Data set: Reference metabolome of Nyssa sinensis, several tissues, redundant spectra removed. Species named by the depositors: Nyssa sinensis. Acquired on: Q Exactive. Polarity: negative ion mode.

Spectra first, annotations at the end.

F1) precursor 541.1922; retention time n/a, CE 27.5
#1 541.1921:100 <precursor>
#2 152.0115:57 <C7H4O4-•>
#3 108.0218:52 <C6H4O2-•>
#4 109.0296:38 <C6H5O2->
#5 153.0194:20 <C7H5O4->
#6 59.0138:8 <C2H3O2->
#7 183.1023:7 <C10H15O3->
#8 497.2028:6 <C24H33O11- (loss of CO2)>
#9 139.1129:6 <C9H15O->
#10 481.1709:5 <C23H29O11- (loss of C2H4O2)>
#11 225.1134:3 <C12H17O4->
#12 71.0137:3 <C3H3O2->
#13 479.1909:3
#14 125.0240:2 <C6H5O3->
#15 85.0295:2 <C4H5O2->
#16 135.0453:2 <C8H7O2->
#17 123.0088:2
#18 95.0139:2
#19 61.9881:2
#20 181.1232:2
#21 523.1810:2
#22 73.0294:2
#23 101.0247:2
#24 169.0137:2
#25 179.0350:2
#26 123.0452:1
#27 133.0294:1
#28 161.0244:1
#29 191.0567:1
#30 83.0138:1
#31 167.0713:1
#32 113.0242:1
#33 243.1235:1
#34 137.0244:1
#35 151.0403:1
#36 297.1122:1
F2) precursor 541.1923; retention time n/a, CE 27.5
#1 125.0244:100 <C6H5O3->
#2 169.0142:98 <C7H5O5->
#3 541.1923:36 <precursor>
#4 497.2025:20 <C24H33O11- (loss of CO2)>
#5 97.0295:9 <C5H5O2->
#6 331.0676:8 <C13H15O10->
#7 141.0921:7 <C8H13O2->
#8 168.0065:6
#9 69.0346:5 <C4H5O->
#10 183.1394:5 <C11H19O2->
#11 293.1402:5 <C16H21O5->
#12 124.0166:4
#13 185.0820:4
#14 287.0777:4
#15 227.1285:3
#16 161.0244:3
#17 59.0137:3
#18 61.9882:2
#19 170.0175:2
#20 371.1696:2
#21 123.0453:2
#22 123.0087:2
#23 126.0276:2
#24 373.1126:2
#25 165.1279:1
#26 498.2054:1
#27 251.1276:1
#28 479.1930:1
#29 123.0816:1
#30 71.0138:1
#31 81.0348:1
#32 93.0345:1
#33 95.0140:1
#34 101.0248:1
#35 135.0452:1
#36 133.0296:1
F3) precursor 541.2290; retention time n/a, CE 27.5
#1 139.0401:100 <C7H7O3->
#2 97.0295:13 <C5H5O2->
#3 541.2290:11 <precursor>
#4 71.0502:10 <C4H7O->
#5 83.0139:4
#6 213.1494:3
#7 163.0399:3
#8 140.0433:2
#9 95.0502:2
#10 183.0297:2
#11 55.0187:2
#12 181.0506:1
#13 207.0289:1
F4) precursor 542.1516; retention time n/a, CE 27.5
#1 61.9883:100
#2 178.9986:9
#3 151.0035:7
#4 191.0560:5 <C7H11O6->
#5 152.0117:3
#6 59.0137:3
#7 215.0720:2
#8 379.0822:2
#9 169.0147:2
#10 397.0949:2
#11 96.9604:2
#12 107.0141:2
#13 353.0680:2
#14 135.0454:2
#15 361.0718:2
#16 125.0245:1
#17 71.0139:1
#18 101.0244:1
#19 161.0247:1
F5) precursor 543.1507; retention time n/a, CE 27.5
#1 178.9985:100
#2 151.0036:63
#3 543.1467:47 <precursor>
#4 397.0921:21
#5 215.0712:19 <C13H11O3->
#6 107.0139:15
#7 145.0871:15 <C7H13O3->
#8 125.0244:13 <C6H5O3->
#9 152.0116:10
#10 61.9883:9
#11 271.0604:8
#12 63.0240:8 <C5H3->
#13 83.0138:8 <C4H3O2->
#14 59.0138:8 <C2H3O2->
#15 65.0032:7 <C4HO->
#16 169.0143:6 <C7H5O5->
#17 89.0245:6 <C3H5O3->
#18 353.0656:5
#19 191.0559:5 <C7H11O6->
#20 153.0197:5 <C7H5O4->
#21 379.0825:5 <C21H15O7->
#22 99.0814:5 <C6H11O->
#23 88.9881:4 <C2HO4->
#24 217.0862:4
#25 71.0138:4
#26 300.0265:4
#27 124.0167:3
#28 69.0345:3
#29 200.0480:3
#30 253.0500:3
#31 57.0345:3
#32 180.0016:3
#33 173.0607:3
#34 189.0560:2
#35 101.0246:2
#36 85.0296:2
F6) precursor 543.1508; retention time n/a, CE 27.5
#1 178.9985:100
#2 151.0037:59
#3 543.1459:44 <precursor>
#4 145.0871:23 <C7H13O3->
#5 215.0712:19 <C13H11O3->
#6 397.0922:18 <C21H17O8->
#7 107.0139:17
#8 61.9883:13
#9 125.0245:12 <C6H5O3->
#10 59.0137:10 <C2H3O2->
#11 152.0118:9
#12 83.0138:8 <C4H3O2->
#13 271.0605:8
#14 65.0032:8 <C4HO->
#15 63.0240:8 <C5H3->
#16 353.0666:6 <C19H13O7->
#17 191.0559:6 <C7H11O6->
#18 89.0244:6 <C3H5O3->
#19 99.0815:6 <C6H11O->
#20 379.0815:5
#21 71.0138:5 <C3H3O2->
#22 153.0194:5 <C7H5O4->
#23 169.0144:4 <C7H5O5->
#24 217.0867:4 <C13H13O3->
#25 300.0286:4
#26 88.9881:4 <C2HO4->
#27 189.0558:4
#28 200.0477:4
#29 124.0165:4
#30 161.0240:4
#31 253.0503:4
#32 69.0346:3
#33 121.0298:3
#34 101.0246:3
#35 173.0608:3
#36 180.0020:3
F7) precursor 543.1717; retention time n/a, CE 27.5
#1 69.0346:100 <C4H5O->
#2 543.1739:64 <precursor>
#3 127.0765:58 <C7H11O2->
#4 59.0138:50 <C2H3O2->
#5 499.1817:40 <C23H31O12- (loss of CO2)>
#6 121.0660:34 <C8H9O->
#7 171.0661:32 <C8H11O4->
#8 95.0503:28 <C6H7O->
#9 80.9652:23
#10 71.0138:19 <C3H3O2->
#11 345.1184:17
#12 165.0556:14 <C9H9O3->
#13 109.0659:12 <C7H9O->
#14 121.0296:12 <C7H5O2->
#15 89.0243:11 <C3H5O3->
#16 139.0036:11
#17 101.0241:11 <C4H5O3->
#18 141.0921:10 <C8H13O2->
#19 273.0963:9
#20 61.9883:9
#21 209.0458:9 <C10H9O5->
#22 113.0247:9 <C5H5O3->
#23 183.0667:9 <C9H11O4->
#24 225.0071:8
#25 73.0294:8 <C3H5O2->
#26 123.0452:7 <C7H7O2->
#27 183.1383:7
#28 145.0871:7 <C7H13O3->
#29 85.0295:7 <C4H5O2->
#30 191.0560:6 <C7H11O6->
#31 151.0761:6 <C9H11O2->
#32 525.1584:5
#33 213.0763:5 <C10H13O5->
#34 500.1837:5
#35 94.9809:5
#36 125.0240:5 <C6H5O3->
F8) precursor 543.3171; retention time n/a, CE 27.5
#1 59.0138:100 <C2H3O2->
#2 270.0168:10
#3 71.0138:9 <C3H3O2->
#4 483.2957:8 <C26H43O8- (loss of C2H4O2)>
#5 242.0221:7
#6 161.0457:6 <C6H9O5->
#7 396.0839:6
#8 298.0114:6
#9 101.0244:6 <C4H5O3->
#10 191.0561:5
#11 245.0083:5
#12 241.0141:5
#13 89.0245:4
#14 113.0245:4 <C5H5O3->
#15 214.0270:4
#16 85.0294:3 <C4H5O2->
#17 93.0347:3
#18 61.9882:3
#19 271.0242:2
#20 299.0192:2
#21 397.0921:2
#22 73.0294:2 <C3H5O2->
#23 119.0351:2
#24 289.1815:2
#25 307.1896:1
#26 87.0092:1
#27 125.0244:1
#28 143.0348:1
#29 96.9600:1
#30 128.0357:1
#31 186.0322:1
F9) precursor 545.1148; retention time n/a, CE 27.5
#1 191.0560:100 <C7H11O6->
#2 353.0875:9 <C16H17O9->
#3 85.0293:7 <C4H5O2->
#4 192.0592:3
#5 161.0243:2
#6 127.0402:2
#7 93.0346:2
#8 354.0909:2
#9 111.0450:1
#10 87.0089:1
#11 59.0140:1
F10) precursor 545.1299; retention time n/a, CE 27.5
#1 191.0560:100 <C7H11O6->
#2 193.0504:35 <C10H9O4->
#3 133.0295:21 <C8H5O2->
#4 351.0721:19 <C16H15O9->
#5 135.0452:19 <C8H7O2->
#6 545.1301:17 <precursor>
#7 93.0346:16 <C6H5O->
#8 215.0560:13 <C9H11O6->
#9 161.0243:11 <C9H5O3->
#10 173.0454:11 <C7H9O5->
#11 59.0138:10 <C2H3O2->
#12 69.0345:9 <C4H5O->
#13 96.9601:9
#14 173.0816:8 <C8H13O4->
#15 177.0191:8 <C9H5O4->
#16 85.0295:8 <C4H5O2->
#17 111.0816:7 <C7H11O->
#18 353.0896:7 <C16H17O9->
#19 179.0347:6 <C9H7O4->
#20 501.1973:6
#21 109.0294:5 <C6H5O2->
#22 87.0087:4 <C3H3O3->
#23 134.0374:4
#24 71.0138:4
#25 137.0247:4
#26 197.0824:3
#27 192.0591:3
#28 95.0501:3
#29 111.0452:3
#30 67.0191:2
#31 121.0295:2
#32 105.0344:2
#33 307.0817:2
#34 121.0657:2
#35 127.0401:2
#36 177.0554:2
F11) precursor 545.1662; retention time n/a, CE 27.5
#1 191.0560:100 <C7H11O6->
#2 177.0192:23 <C9H5O4->
#3 93.0346:15 <C6H5O->
#4 545.1647:12 <precursor>
#5 59.0138:12 <C2H3O2->
#6 85.0295:10 <C4H5O2->
#7 133.0295:7 <C8H5O2->
#8 173.0453:6 <C7H9O5->
#9 161.0244:5 <C9H5O3->
#10 135.0453:5 <C8H7O2->
#11 87.0086:4 <C3H3O3->
#12 353.1015:4
#13 61.9883:3
#14 71.0137:3
#15 192.0596:3
#16 353.1397:3
#17 111.0451:3
#18 96.9602:3
#19 67.0188:2
#20 127.0398:2
#21 160.0167:2
#22 108.0213:2
#23 109.0294:2
#24 520.2238:1
#25 152.0114:1
#26 89.0246:1
#27 60.9931:1
#28 179.0348:1
#29 351.0705:1
#30 105.0345:1
#31 209.1183:1
#32 339.0721:1
#33 366.0955:1
F12) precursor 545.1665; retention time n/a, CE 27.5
#1 191.0560:100 <C7H11O6->
#2 93.0345:33 <C6H5O->
#3 173.0453:15 <C7H9O5->
#4 96.9696:8
#5 133.0294:7 <C8H5O2->
#6 353.1027:7 <C20H17O6->
#7 85.0294:7 <C4H5O2->
#8 87.0087:7 <C3H3O3->
#9 135.0452:6 <C8H7O2->
#10 161.0243:5 <C9H5O3->
#11 67.0189:5 <C4H3O->
#12 78.9590:5
#13 545.1655:4 <precursor>
#14 96.9600:4
#15 111.0451:4 <C6H7O2->
#16 351.0721:4
#17 71.0138:3
#18 177.0192:3
#19 59.0138:2
#20 160.0168:2
#21 178.0269:2
#22 179.0348:2
#23 192.0593:2
#24 134.0374:2
#25 215.0558:2
#26 109.0295:2
#27 127.0403:2
#28 69.0346:1
#29 81.0344:1
#30 137.0247:1
#31 60.9931:1
#32 105.0346:1
#33 371.1113:1
#34 83.0501:1
F13) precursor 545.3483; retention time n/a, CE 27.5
#1 485.3271:100 <C30H45O5- (loss of C2H4O2)>
#2 59.0138:67 <C2H3O2->
#3 486.3301:10
#4 439.3215:6 <C29H43O3->
#5 73.0294:3
#6 191.0557:3
#7 509.2959:2
#8 57.0345:1
#9 309.2070:1
#10 71.0138:1
#11 101.0242:1
F14) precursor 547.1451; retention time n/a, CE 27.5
#1 191.0560:100 <C7H11O6->
#2 85.0295:10 <C4H5O2->
#3 97.0295:8 <C5H5O2->
#4 355.0820:7 <C19H15O7->
#5 59.0138:7 <C2H3O2->
#6 93.0346:6 <C6H5O->
#7 373.1148:6 <C16H21O10->
#8 69.0345:5 <C4H5O->
#9 109.0295:5 <C6H5O2->
#10 71.0138:5 <C3H3O2->
#11 245.0451:4 <C13H9O5->
#12 193.0501:4
#13 89.0244:4
#14 173.0456:3
#15 175.0248:3
#16 141.0193:3
#17 87.0087:3
#18 127.0402:3
#19 149.0606:2
#20 96.9601:2
#21 192.0592:2
#22 111.0452:2
#23 101.0243:2
#24 113.0244:2
#25 185.0237:1
#26 119.0354:1
#27 115.0034:1
#28 213.0191:1
F15) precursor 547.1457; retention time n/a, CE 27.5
#1 191.0560:100 <C7H11O6->
#2 85.0294:8 <C4H5O2->
#3 547.1448:8 <precursor>
#4 135.0452:7 <C8H7O2->
#5 93.0346:6 <C6H5O->
#6 353.0872:5 <C16H17O9->
#7 89.0244:5 <C3H5O3->
#8 59.0138:5 <C2H3O2->
#9 96.9601:4
#10 71.0138:4 <C3H3O2->
#11 161.0245:3
#12 173.0453:2
#13 192.0598:2
#14 87.0086:2
#15 127.0400:2
#16 149.0454:2
#17 179.0351:2
#18 101.0243:1
#19 111.0452:1
#20 515.1528:1
#21 131.0349:1
F16) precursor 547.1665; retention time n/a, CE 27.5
#1 547.1664:100 <precursor>
#2 191.0559:71 <C7H11O6->
#3 173.0454:39 <C7H9O5->
#4 93.0345:24 <C6H5O->
#5 97.0294:23 <C5H5O2->
#6 59.0137:20 <C2H3O2->
#7 69.0345:15 <C4H5O->
#8 89.0243:11 <C3H5O3->
#9 71.0138:11 <C3H3O2->
#10 85.0294:9 <C4H5O2->
#11 193.0500:7
#12 113.0243:7 <C5H5O3->
#13 141.0195:7 <C6H5O4->
#14 149.0608:6 <C9H9O2->
#15 101.0243:5 <C4H5O3->
#16 373.1119:5
#17 111.0453:4 <C6H7O2->
#18 123.0450:4 <C7H7O2->
#19 119.0350:4 <C4H7O4->
#20 67.0188:3 <C4H3O->
#21 87.0087:3
#22 157.0505:3
#23 137.0242:2
#24 127.0400:2
#25 155.0349:2
#26 192.0594:2
#27 315.0729:2
#28 385.1146:2
#29 109.0292:2
#30 105.0342:1
#31 83.0501:1
#32 121.0296:1
#33 121.0659:1
#34 367.1056:1
#35 58.0059:1
#36 60.9929:1
F17) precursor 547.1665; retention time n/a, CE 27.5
#1 191.0560:100 <C7H11O6->
#2 547.1667:80 <precursor>
#3 93.0346:12 <C6H5O->
#4 59.0138:8 <C2H3O2->
#5 85.0296:8 <C4H5O2->
#6 97.0295:8 <C5H5O2->
#7 173.0454:6 <C7H9O5->
#8 89.0244:6 <C3H5O3->
#9 71.0138:5 <C3H3O2->
#10 87.0087:4 <C3H3O3->
#11 69.0345:3
#12 141.0194:3
#13 192.0591:3
#14 101.0244:3
#15 127.0401:2
#16 111.0452:2
#17 119.0348:2
#18 149.0610:2
#19 113.0246:1
#20 179.0551:1
#21 123.0456:1
#22 67.0189:1
F18) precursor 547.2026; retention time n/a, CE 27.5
#1 89.0244:100 <C3H5O3->
#2 547.2044:96 <precursor>
#3 59.0138:90 <C2H3O2->
#4 71.0138:82 <C3H3O2->
#5 193.0869:39 <C11H13O3->
#6 125.0244:37 <C6H5O3->
#7 161.0245:34 <C9H5O3->
#8 191.0561:32 <C7H11O6->
#9 293.0876:28 <C11H17O9->
#10 149.0455:27 <C5H9O5->
#11 101.0243:24 <C4H5O3->
#12 85.0295:23 <C4H5O2->
#13 163.0397:21 <C9H7O3->
#14 131.0349:19 <C5H7O4->
#15 113.0244:18 <C5H5O3->
#16 133.0298:18 <C8H5O2->
#17 135.0451:17 <C8H7O2->
#18 113.9956:16 <C4H2O4-•>
#19 93.0347:15 <C6H5O->
#20 61.9883:14
#21 183.1392:14 <C11H19O2->
#22 99.0086:12 <C4H3O3->
#23 73.0296:11 <C3H5O2->
#24 449.1459:11 <C22H25O10- (loss of C2H10O4)>
#25 174.0175:11 <C6H6O6-•>
#26 281.0675:11 <C13H13O7->
#27 96.9601:11
#28 337.0767:10
#29 87.0087:10 <C3H3O3->
#30 487.1838:10 <C22H31O12- (loss of C2H4O2)>
#31 277.0566:10 <C10H13O9->
#32 179.0358:10 <C9H7O4->
#33 251.0556:9
#34 97.0294:8 <C5H5O2->
#35 69.0344:7 <C4H5O->
#36 119.0348:7 <C4H7O4->

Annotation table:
F1 (541.1922): Likely formula C25H34O13 ([M-H]-, ion C25H33O13-).
F2 (541.1923): Likely formula C25H34O13 ([M-H]-, ion C25H33O13-).
F3 (541.2290): Likely formula C26H38O12 ([M-H]-, ion C26H37O12-).
F4 (542.1516): The ion is best explained as C23H28NO14-.
F5 (543.1507): Likely formula C27H28O12 ([M-H]-, ion C27H27O12-). (p = 0.98)
F6 (543.1508): Composition C27H27O12-; not identified further. (p = 0.98)
F7 (543.1717): Likely formula C24H32O14 ([M-H]-, ion C24H31O14-). (p = 0.98)
F8 (543.3171): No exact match. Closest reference: Darutoside, CC1(C(O)CO)C=C2CCC3C(C)(C)C(OC4OC(CO)C(O)C(O)C4O)CCC3(C)C2CC1 ([M+HCOO]- 529.3018), shifted by +14.0157 (+CH2). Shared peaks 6, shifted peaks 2. Formula C27H46O8, [M+HCOO]-. The link is tentative.
F9 (545.1148): Likely formula C22H26O16 ([M-H]-, ion C22H25O16-).
F10 (545.1299): Likely formula C26H26O13 ([M-H]-, ion C26H25O13-). (p = 0.99)
F11 (545.1662): Likely formula C27H30O12 ([M-H]-, ion C27H29O12-). (p = 0.98).
Structure candidates for C27H30O12 [M-H]-, most likely first: 0.24 COc1cc(C2Oc3c(OC)cc(C=CC(=O)OC4CC(O)(C(=O)O)CC(O)C4O)cc3C2CO)ccc1O; 0.76 something else
F12 (545.1665): Likely formula C27H30O12 ([M-H]-, ion C27H29O12-).
Structure candidates for C27H30O12 [M-H]-, most likely first: 0.24 COc1cc(C2Oc3c(OC)cc(C=CC(=O)OC4CC(O)(C(=O)O)CC(O)C4O)cc3C2CO)ccc1O; 0.76 something else
F13 (545.3483): Composition C32H49O7-; not identified further. (p = 1.00)
F14 (547.1451): Likely formula C26H28O13 ([M-H]-, ion C26H27O13-). (p = 0.97).
Structure candidates for C26H28O13 [M-H]-, most likely first: 0.07 COC(CC(=O)OC1(C(=O)O)CC(O)C(O)C(OC(=O)C=Cc2ccc(O)c(O)c2)C1)c1ccc(O)c(O)c1; 0.04 COC(CC(=O)OC1CC(OC(=O)C=Cc2ccc(O)c(O)c2)(C(=O)O)CC(O)C1O)c1ccc(O)c(O)c1; 0.03 COC(=O)C1C(c2ccc(O)c(O)c2)C(C(=O)OC2CC(O)(C(=O)O)CC(O)C2O)C1c1ccc(O)c(O)c1 (in silico); 0.86 something else
F15 (547.1457): Composition C26H27O13-; not identified further. (p = 0.99)
F16 (547.1665): Composition C23H31O15-; not identified further. (p = 0.99)
F17 (547.1665): Likely formula C23H32O15 ([M-H]-, ion C23H31O15-). (p = 0.99)
F18 (547.2026): Composition C24H35O14-; not identified further. (p = 0.97)
